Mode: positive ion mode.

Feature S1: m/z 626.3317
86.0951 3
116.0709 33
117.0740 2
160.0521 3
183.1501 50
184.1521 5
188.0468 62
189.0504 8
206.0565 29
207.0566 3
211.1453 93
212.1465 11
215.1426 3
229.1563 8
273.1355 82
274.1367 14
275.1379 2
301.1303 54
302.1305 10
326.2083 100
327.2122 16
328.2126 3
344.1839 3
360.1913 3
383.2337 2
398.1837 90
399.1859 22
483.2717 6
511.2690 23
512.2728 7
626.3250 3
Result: Ion C31H44N7O7+, likely [M+H]+ of C31H43N7O7; structure open. tR 3.3 min.
Peaks:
  116.0709 C5H10NO2+
  188.0468 C11H8O3+•
  206.0565 C11H10O4+•
  273.1355 C16H19NO3+•
  302.1305 C21H18O2+•
  326.2083 C17H24N7+
  398.1837 C22H26N2O5+•
  626.3250 C31H44N7O7+ (precursor)

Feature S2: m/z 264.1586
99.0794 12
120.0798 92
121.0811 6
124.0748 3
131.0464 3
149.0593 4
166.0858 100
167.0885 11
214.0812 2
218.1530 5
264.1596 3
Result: [M+H]+ of Phe-C6:0 (C15H21NO3); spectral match. CCCCCC(=O)NC(Cc1ccccc1)C(=O)O. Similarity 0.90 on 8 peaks. tR 3.3 min.
Peaks:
  99.0794 C6H11O+ (*C(=O)CCCCC)
  120.0798 C8H10N+ phenylalanine immonium
  149.0593 C9H9O2+ (*C(Cc1ccccc1)C(=O)O)
  166.0858 C9H12NO2+ (*NC(Cc1ccccc1)C(=O)O)
  218.1530 C14H20NO+ (loss of CH2O2)
  264.1596 C15H22NO3+ (precursor)

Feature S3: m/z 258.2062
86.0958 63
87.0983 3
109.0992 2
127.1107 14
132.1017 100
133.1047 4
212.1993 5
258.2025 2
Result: Ion C14H28NO3+, likely [M+H]+ of C14H27NO3; structure open. tR 3.7 min.
Peaks:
  86.0958 C5H12N+
  127.1107 C8H15O+
  132.1017 C6H14NO2+
  212.1993 C13H26NO+ (loss of CH2O2)
  258.2025 C14H28NO3+ (precursor)
Structure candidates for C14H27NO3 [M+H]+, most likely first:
  Leu-C8:0, CCCCCCCC(=O)NC(CC(C)C)C(=O)O, p=0.14
  3-methyl-2-(octanoylamino)pentanoic acid, CCCCCCCC(=O)NC(C(=O)O)C(C)CC (in silico), p=0.06
  not listed, p=0.80

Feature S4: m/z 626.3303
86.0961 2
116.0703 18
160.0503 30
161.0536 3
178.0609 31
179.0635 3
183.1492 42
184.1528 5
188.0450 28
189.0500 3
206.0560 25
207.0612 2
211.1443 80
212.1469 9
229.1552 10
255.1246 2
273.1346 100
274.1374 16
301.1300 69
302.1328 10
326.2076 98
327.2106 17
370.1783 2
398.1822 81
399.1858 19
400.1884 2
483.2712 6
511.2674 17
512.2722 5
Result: Ion C31H44N7O7+, likely [M+H]+ of C31H43N7O7; structure open. Likely class: Carboxylic acids and derivatives. tR 3.2 min.
Peaks:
  116.0703 C5H10NO2+
  160.0503 C8H6N3O+
  178.0609 C8H8N3O2+
  183.1492 C10H19N2O+
  188.0450 C9H6N3O2+
  206.0560 C9H8N3O3+
  211.1443 C11H19N2O2+
  273.1346 C14H17N4O2+

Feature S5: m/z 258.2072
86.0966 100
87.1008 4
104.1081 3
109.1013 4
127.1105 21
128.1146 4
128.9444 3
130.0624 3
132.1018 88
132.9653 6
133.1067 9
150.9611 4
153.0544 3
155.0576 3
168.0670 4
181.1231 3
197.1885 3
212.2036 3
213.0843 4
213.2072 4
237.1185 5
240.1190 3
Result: Ion C14H28NO3+, likely [M+H]+ of C14H27NO3; structure open. tR 3.7 min.
Peaks:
  86.0966 C5H12N+
  109.1013 C8H13+
  127.1105 C8H15O+
  132.1018 C6H14NO2+
Structure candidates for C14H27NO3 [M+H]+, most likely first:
  Leu-C8:0, CCCCCCCC(=O)NC(CC(C)C)C(=O)O, p=0.14
  3-methyl-2-(octanoylamino)pentanoic acid, CCCCCCCC(=O)NC(C(=O)O)C(C)CC (in silico), p=0.06
  not listed, p=0.80

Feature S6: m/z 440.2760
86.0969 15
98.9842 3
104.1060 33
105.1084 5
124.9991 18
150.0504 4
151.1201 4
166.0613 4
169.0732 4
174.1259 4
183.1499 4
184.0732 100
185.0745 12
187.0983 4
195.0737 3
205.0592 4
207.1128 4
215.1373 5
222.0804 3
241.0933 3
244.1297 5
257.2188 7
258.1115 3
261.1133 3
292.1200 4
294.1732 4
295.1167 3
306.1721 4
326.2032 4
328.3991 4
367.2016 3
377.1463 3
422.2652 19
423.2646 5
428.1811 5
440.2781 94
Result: Fragments are those of a lysophosphatidylcholine. Mass fits LPC 12:0, C20H42NO7P, as [M+H]+. Branching and the place of the chain on the backbone are not determined. tR 3.6 min.
Peaks:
  86.0969 C5H12N+
  104.1060 C5H14NO+
  124.9991 C2H6O4P+
  184.0732 C5H15NO4P+
  207.1128 C9H20O3P+
  244.1297 C8H23NO5P+
  422.2652 C20H41NO6P+ (loss of H2O)
  440.2781 C20H43NO7P+ (precursor)

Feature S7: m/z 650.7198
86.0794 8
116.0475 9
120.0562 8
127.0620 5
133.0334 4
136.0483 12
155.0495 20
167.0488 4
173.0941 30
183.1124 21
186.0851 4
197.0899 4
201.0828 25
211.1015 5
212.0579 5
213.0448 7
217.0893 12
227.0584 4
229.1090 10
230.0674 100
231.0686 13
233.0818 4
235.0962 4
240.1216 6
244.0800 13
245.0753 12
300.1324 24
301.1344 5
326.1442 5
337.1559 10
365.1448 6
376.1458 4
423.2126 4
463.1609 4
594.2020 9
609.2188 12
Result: Not annotated. tR 2.8 min.

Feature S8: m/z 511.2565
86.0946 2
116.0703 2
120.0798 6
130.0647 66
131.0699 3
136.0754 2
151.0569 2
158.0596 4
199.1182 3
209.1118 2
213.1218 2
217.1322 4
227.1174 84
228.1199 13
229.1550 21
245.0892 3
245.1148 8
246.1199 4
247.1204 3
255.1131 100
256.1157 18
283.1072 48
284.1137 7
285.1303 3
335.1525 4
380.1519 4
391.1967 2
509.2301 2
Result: Ion C27H35N4O6+, likely [M+H]+ of C27H34N4O6; structure open. tR 3.0 min.
Peaks:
  120.0798 C8H10N+
  130.0647 C9H8N+
  217.1322 C13H17N2O+
  227.1174 C14H15N2O+
  229.1550 C11H21N2O3+
  255.1131 C15H15N2O2+
  283.1072 C16H15N2O3+
  335.1525 C24H19N2+

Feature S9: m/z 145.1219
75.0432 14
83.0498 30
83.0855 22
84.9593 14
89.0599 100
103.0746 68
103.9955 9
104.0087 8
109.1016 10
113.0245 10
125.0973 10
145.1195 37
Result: Ion C8H17O2+, likely [M+H]+ of C8H16O2; structure open. Likely class: Fatty Acyls. tR 3.5 min.
Peaks:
  75.0432 C3H7O2+ (loss of C5H10)
  83.0498 C5H7O+ (loss of C3H10O)
  83.0855 C6H11+ (loss of C2H6O2)
  103.0746 C5H11O2+ (loss of C3H6)
  109.1016 C8H13+ (loss of 2 H2O)
Structure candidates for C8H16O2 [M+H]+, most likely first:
  octanoate, CCCCCCCC(=O)O, p=0.23
  6-Methylheptanoic acid, CC(C)CCCCC(=O)O, p=0.05
  Methyl heptanoate, CCCCCCC(=O)OC, p=0.04
  not listed, p=0.68

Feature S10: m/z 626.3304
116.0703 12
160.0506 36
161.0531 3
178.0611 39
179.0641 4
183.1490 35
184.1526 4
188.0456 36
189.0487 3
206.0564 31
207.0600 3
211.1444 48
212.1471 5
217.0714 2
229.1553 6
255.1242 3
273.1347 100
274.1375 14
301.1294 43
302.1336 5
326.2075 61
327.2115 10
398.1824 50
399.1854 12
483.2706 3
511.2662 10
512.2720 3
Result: Ion C31H44N7O7+, likely [M+H]+ of C31H43N7O7; structure open. tR 3.1 min.
Peaks:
  116.0703 C5H10NO2+
  160.0506 C8H6N3O+
  178.0611 C8H8N3O2+
  183.1490 C10H19N2O+
  188.0456 C9H6N3O2+
  206.0564 C11H10O4+•
  211.1444 C11H19N2O2+
  273.1347 C14H17N4O2+
  301.1294 C15H17N4O3+

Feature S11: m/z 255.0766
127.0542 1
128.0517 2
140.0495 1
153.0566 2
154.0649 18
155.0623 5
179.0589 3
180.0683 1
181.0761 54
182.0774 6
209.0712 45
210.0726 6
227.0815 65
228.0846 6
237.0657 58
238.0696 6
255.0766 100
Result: Ion C14H11N2O3+, likely [M+H]+ of C14H10N2O3; structure open. tR 3.1 min.
Peaks:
  154.0649 C11H8N+
  179.0589 C12H7N2+ (loss of C2H4O3)
  181.0761 C12H9N2+ (loss of C2H2O3)
  209.0712 C13H9N2O+ (loss of CH2O2)
  227.0815 C13H11N2O2+ (loss of CO)
  237.0657 C14H9N2O2+ (loss of H2O)
  255.0766 C14H11N2O3+ (precursor)
Structure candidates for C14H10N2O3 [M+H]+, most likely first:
  9H-Pyrido(3,4-b)indole-3-carboxylic acid, 1-acetyl-, CC(=O)c1nc(C(=O)O)cc2c1[nH]c1ccccc12, p=0.15
  O=C(O)c1cc2c([nH]c3ccccc32)c(C=CO)n1 (in silico), p=0.10
  not listed, p=0.75

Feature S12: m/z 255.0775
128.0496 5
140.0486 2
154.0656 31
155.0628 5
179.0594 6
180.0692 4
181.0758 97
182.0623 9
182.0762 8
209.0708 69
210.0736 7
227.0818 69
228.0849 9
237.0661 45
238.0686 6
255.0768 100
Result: Ion C14H11N2O3+, likely [M+H]+ of C14H10N2O3; structure open. tR 3.1 min.
Peaks:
  128.0496 C9H6N+
  154.0656 C11H8N+
  179.0594 C12H7N2+ (loss of C2H4O3)
  181.0758 C12H9N2+ (loss of C2H2O3)
  209.0708 C13H9N2O+ (loss of CH2O2)
  227.0818 C13H11N2O2+ (loss of CO)
  237.0661 C14H9N2O2+ (loss of H2O)
  255.0768 C14H11N2O3+ (precursor)
Structure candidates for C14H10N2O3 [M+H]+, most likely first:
  9H-Pyrido(3,4-b)indole-3-carboxylic acid, 1-acetyl-, CC(=O)c1nc(C(=O)O)cc2c1[nH]c1ccccc12, p=0.15
  O=C(O)c1cc2c([nH]c3ccccc32)c(C=CO)n1 (in silico), p=0.10
  not listed, p=0.75

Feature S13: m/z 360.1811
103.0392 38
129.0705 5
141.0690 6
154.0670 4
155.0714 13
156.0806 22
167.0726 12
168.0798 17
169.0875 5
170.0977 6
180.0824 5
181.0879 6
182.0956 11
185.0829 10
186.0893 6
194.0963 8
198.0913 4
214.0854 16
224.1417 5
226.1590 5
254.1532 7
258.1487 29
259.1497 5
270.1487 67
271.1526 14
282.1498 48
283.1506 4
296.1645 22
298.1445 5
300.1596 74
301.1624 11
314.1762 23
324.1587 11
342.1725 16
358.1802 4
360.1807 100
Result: Ion C20H26NO5+, likely [M+H]+ of C20H25NO5; structure open. tR 3.2 min.
Peaks:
  103.0392 C4H7O3+
  141.0690 C11H9+
  156.0806 C11H10N+
  167.0726 C12H9N+•
  168.0798 C12H10N+
  182.0956 C13H12N+
  185.0829 C12H11NO+•
  194.0963 C14H12N+
  198.0913 C13H12NO+
  214.0854 C13H12NO2+
  224.1417 C16H18N+
  226.1590 C16H20N+
  254.1532 C17H20NO+
  258.1487 C16H20NO2+
  270.1487 C17H20NO2+ (loss of C3H6O3)
  296.1645 C19H22NO2+ (loss of CH2O2 + H2O)
  300.1596 C18H22NO3+ (loss of C2H4O2)
  324.1587 C20H22NO3+ (loss of 2 H2O)
  360.1807 C20H26NO5+ (precursor)

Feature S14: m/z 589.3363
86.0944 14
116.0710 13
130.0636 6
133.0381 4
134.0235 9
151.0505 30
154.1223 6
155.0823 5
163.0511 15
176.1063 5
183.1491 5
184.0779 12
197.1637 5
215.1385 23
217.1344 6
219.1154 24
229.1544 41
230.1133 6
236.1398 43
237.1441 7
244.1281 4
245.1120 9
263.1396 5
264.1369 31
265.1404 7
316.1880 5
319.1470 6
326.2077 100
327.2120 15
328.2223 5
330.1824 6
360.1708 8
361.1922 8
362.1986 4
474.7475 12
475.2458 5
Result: Ion C29H45N6O7+, likely [M+H]+ of C29H44N6O7; structure open. tR 3.0 min.
Peaks:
  116.0710 C5H10NO2+
  134.0235 C7H4NO2+
  151.0505 C7H7N2O2+
  154.1223 C9H16NO+
  176.1063 C11H14NO+
  183.1491 C10H19N2O+
  197.1637 C11H21N2O+
  215.1385 C10H19N2O3+
  219.1154 C17H15+
  229.1544 C11H21N2O3+
  230.1133 C9H16N3O4+
  236.1398 C14H20O3+•
  244.1281 C10H18N3O4+
  245.1120 C10H17N2O5+
  264.1369 C18H18NO+
  319.1470 C25H19+
  328.2223 C16H30N3O4+

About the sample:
Acquired on: maXis
Run type: blank
Method: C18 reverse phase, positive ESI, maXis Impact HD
Project: HMP cultures full set
